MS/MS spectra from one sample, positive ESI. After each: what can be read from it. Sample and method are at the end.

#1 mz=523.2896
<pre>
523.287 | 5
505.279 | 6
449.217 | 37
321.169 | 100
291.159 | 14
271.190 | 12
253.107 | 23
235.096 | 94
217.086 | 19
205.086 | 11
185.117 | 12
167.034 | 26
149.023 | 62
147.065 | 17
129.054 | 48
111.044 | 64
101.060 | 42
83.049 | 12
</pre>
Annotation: Ion formula probably C28H43O9+. (p = 0.78). Eluted at 6.6 min.
Annotated peaks: 523.287 C28H43O9+ precursor | 505.279 C28H41O8+ (H2O lost) | 449.217 C24H33O8+ (C4H10O lost) | 321.169 C18H25O5+ | 291.159 C17H23O4+ | 271.190 C15H27O4+ | 253.107 C13H17O5+ | 235.096 C13H15O4+ | 217.086 C13H13O3+ | 205.086 C12H13O3+ | 185.117 C10H17O3+ | 167.034 C8H7O4+ | 149.023 C8H5O3+ | 147.065 C6H11O4+ | 129.054 C6H9O3+ | 111.044 C6H7O2+ | 101.060 C5H9O2+ | 83.049 C5H7O+

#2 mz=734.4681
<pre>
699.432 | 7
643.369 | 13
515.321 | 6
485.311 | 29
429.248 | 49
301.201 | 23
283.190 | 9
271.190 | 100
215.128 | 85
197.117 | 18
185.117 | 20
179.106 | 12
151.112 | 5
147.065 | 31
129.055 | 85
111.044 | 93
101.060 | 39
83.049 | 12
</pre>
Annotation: Likely formula C37H64O13 ([M+NH4]+, ion C37H68NO13+). (p = 0.99). Eluted at 7.0 min.
Annotated peaks: 699.432 C37H63O12+ (H2O + NH3 lost) | 515.321 C27H47O9+ | 485.311 C26H45O8+ | 429.248 C22H37O8+ | 301.201 C16H29O5+ | 283.190 C16H27O4+ | 271.190 C15H27O4+ | 215.128 C11H19O4+ | 197.117 C11H17O3+ | 185.117 C10H17O3+ | 179.106 C11H15O2+ | 151.112 C10H15O+ | 147.065 C6H11O4+ | 129.055 C6H9O3+ | 111.044 C6H7O2+ | 101.060 C5H9O2+ | 83.049 C5H7O+

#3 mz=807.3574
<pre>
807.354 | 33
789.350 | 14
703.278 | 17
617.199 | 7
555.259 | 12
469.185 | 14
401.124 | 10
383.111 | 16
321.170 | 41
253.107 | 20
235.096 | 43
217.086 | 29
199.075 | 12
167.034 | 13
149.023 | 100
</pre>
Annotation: No confident match or formula. Eluted at 7.0 min.

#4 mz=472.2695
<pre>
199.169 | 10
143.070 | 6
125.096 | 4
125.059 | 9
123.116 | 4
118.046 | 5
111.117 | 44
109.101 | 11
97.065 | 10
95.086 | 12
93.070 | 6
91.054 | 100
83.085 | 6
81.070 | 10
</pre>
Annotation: Composition C27H38NO6+; not identified further. (p = 1.00). Eluted at 7.2 min.
Annotated peaks: 199.169 C12H23O2+ | 143.070 C7H11O3+ | 125.096 C8H13O+ | 125.059 C7H9O2+ | 123.116 C9H15+ | 111.117 C8H15+ | 109.101 C8H13+ | 97.065 C6H9O+ | 95.086 C7H11+ | 93.070 C7H9+ | 91.054 C7H7+ | 83.085 C6H11+ | 81.070 C6H9+

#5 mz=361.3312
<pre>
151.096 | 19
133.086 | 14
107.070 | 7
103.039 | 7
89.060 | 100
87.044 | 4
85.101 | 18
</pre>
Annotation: Composition C21H45O4+; not identified further. Class: Organooxygen compounds. (p = 1.00). Eluted at 7.2 min.
Annotated peaks: 151.096 C6H15O4+ | 107.070 C4H11O3+ | 103.039 C4H7O3+ | 87.044 C4H7O2+ | 85.101 C6H13+

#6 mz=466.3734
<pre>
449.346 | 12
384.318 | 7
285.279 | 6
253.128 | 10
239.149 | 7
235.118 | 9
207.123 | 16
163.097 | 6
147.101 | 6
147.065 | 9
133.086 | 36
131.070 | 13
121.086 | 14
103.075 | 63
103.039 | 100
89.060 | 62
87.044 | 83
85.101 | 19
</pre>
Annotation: Ion formula probably C24H52NO7+. (p = 0.52). Eluted at 7.3 min.
Candidates for C24H48O7 [M+NH4]+, with the chance of each: CCCCCCCCCCCCCCOCCOCCOCCOCCOCC(=O)O 0.31 | other 0.69
Annotated peaks: 449.346 C24H49O7+ (NH3 lost) | 285.279 C18H37O2+ (C6H15NO5 lost) | 253.128 C10H21O7+ | 239.149 C10H23O6+ | 235.118 C10H19O6+ | 207.123 C9H19O5+ | 163.097 C7H15O4+ | 147.101 C7H15O3+ | 147.065 C6H11O4+ | 131.070 C6H11O3+ | 121.086 C5H13O3+ | 103.075 C5H11O2+ | 103.039 C4H7O3+ | 87.044 C4H7O2+ | 85.101 C6H13+

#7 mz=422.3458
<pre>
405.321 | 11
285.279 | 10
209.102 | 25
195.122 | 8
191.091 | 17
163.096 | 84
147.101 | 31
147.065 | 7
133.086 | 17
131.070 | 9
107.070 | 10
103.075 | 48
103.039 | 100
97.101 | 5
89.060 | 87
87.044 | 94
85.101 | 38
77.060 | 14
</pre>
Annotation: Likely formula C22H44O6 ([M+NH4]+, ion C22H48NO6+). (p = 0.98). Eluted at 7.3 min.
Candidates for C22H44O6 [M+NH4]+, with the chance of each: 2-[2-[2-(2-tetradecoxyethoxy)ethoxy]ethoxy]acetic acid, CCCCCCCCCCCCCCOCCOCCOCCOCC(=O)O 0.18 | other 0.82
Annotated peaks: 405.321 C22H45O6+ (NH3 lost) | 285.279 C18H37O2+ (C4H11NO4 lost) | 209.102 C8H17O6+ | 195.122 C8H19O5+ | 191.091 C8H15O5+ | 163.096 C7H15O4+ | 147.101 C7H15O3+ | 147.065 C6H11O4+ | 131.070 C6H11O3+ | 107.070 C4H11O3+ | 103.075 C5H11O2+ | 103.039 C4H7O3+ | 97.101 C7H13+ | 87.044 C4H7O2+ | 85.101 C6H13+ | 77.060 C3H9O2+

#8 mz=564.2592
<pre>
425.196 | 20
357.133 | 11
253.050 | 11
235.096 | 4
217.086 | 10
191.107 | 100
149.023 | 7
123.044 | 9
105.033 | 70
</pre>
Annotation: Likely formula C32H34O8 ([M+NH4]+, ion C32H38NO8+). (p = 0.97). Eluted at 7.4 min.
Annotated peaks: 425.196 C25H29O6+ (C7H9NO2 lost) | 357.133 C20H21O6+ | 253.050 C15H9O4+ | 235.096 C13H15O4+ | 217.086 C13H13O3+ | 191.107 C12H15O2+ | 149.023 C8H5O3+ | 123.044 C7H7O2+ | 105.033 C7H5O+

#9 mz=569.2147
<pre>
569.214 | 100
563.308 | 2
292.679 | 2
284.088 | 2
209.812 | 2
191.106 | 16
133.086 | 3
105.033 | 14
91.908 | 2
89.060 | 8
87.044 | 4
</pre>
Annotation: Likely formula C32H34O8 ([M+Na]+, ion C32H34NaO8+). This ion alone may not settle the call. (p = 0.91). Eluted at 7.4 min.
Annotated peaks: 569.214 C32H34NaO8+ precursor | 284.088 C13H16O7+• | 191.106 C12H15O2+ | 105.033 C7H5O+ | 87.044 C4H7O2+

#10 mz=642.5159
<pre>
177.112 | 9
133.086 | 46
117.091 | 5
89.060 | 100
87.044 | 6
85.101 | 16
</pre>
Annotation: Composition C33H72NO10+; not identified further. (p = 0.99). Eluted at 7.6 min.
Annotated peaks: 177.112 C8H17O4+ | 133.086 C6H13O3+ | 117.091 C6H13O2+ | 89.060 C4H9O2+ | 87.044 C4H7O2+ | 85.101 C6H13+

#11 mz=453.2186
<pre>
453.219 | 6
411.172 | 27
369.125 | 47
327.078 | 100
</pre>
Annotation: Likely formula C27H33O4P ([M+H]+, ion C27H34O4P+). (p = 0.99). Eluted at 7.8 min.
Candidates for C27H33O4P [M+H]+, with the chance of each: Tris(4-isopropylphenyl) phosphate, CC(C)c1ccc(OP(=O)(Oc2ccc(C(C)C)cc2)Oc2ccc(C(C)C)cc2)cc1 0.23 | Tris(2-isopropylphenyl) phosphate, CC(C)c1ccccc1OP(=O)(Oc1ccccc1C(C)C)Oc1ccccc1C(C)C 0.11 | other 0.66
Annotated peaks: 453.219 C27H34O4P+ precursor | 411.172 C24H28O4P+ (C3H6 lost) | 369.125 C21H22O4P+ (C6H12 lost) | 327.078 C18H16O4P+ (C9H18 lost)

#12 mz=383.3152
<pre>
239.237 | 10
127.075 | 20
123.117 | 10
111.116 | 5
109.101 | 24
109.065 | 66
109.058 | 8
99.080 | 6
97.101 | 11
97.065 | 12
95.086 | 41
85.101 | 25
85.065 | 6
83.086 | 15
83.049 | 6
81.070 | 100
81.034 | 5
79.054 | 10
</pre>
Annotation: Ion formula probably C23H43O4+. (p = 0.72). Eluted at 8.4 min.
Annotated peaks: 239.237 C16H31O+ (C7H12O3 lost) | 127.075 C7H11O2+ | 123.117 C9H15+ | 111.116 C8H15+ | 109.101 C8H13+ | 109.065 C7H9O+ | 99.080 C6H11O+ | 97.101 C7H13+ | 97.065 C6H9O+ | 95.086 C7H11+ | 85.101 C6H13+ | 85.065 C5H9O+ | 83.086 C6H11+ | 83.049 C5H7O+ | 81.070 C6H9+ | 81.034 C5H5O+ | 79.054 C6H7+

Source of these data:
Source given for the study: Homo sapiens
Mass spectrometer: Q Exactive
Study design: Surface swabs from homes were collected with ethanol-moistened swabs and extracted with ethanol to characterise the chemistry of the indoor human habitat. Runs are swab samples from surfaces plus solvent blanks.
Extract: ethanol
Material: surface swab
Setting: house
Project: Homechem LCMS data
Accession: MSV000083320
